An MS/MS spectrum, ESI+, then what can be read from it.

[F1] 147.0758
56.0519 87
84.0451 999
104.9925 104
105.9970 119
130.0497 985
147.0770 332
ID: [M+H]+, C5H10N2O3, N=C(O)CCC(N)C(=O)O, Glutamine [level 2]. Elutes at 0.4 min.
Peak formulas, by exact mass: 147.0770 C5H11N2O3+ (precursor); 130.0497 C5H8NO3+ (loss of NH3); 84.0451 C4H6NO+ (loss of CH5NO2)

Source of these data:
Organism or sample type: Homo sapiens
Study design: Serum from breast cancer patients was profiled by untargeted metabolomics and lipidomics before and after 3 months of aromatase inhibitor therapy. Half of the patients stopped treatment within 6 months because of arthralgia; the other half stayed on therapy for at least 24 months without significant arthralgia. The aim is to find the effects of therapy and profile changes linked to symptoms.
This injection: time: 3 months; treatment: aromatase inhibitor therapy; clinical group: stopped therapy within 6 months due to arthralgia; method: positive mode; material: serum
Study: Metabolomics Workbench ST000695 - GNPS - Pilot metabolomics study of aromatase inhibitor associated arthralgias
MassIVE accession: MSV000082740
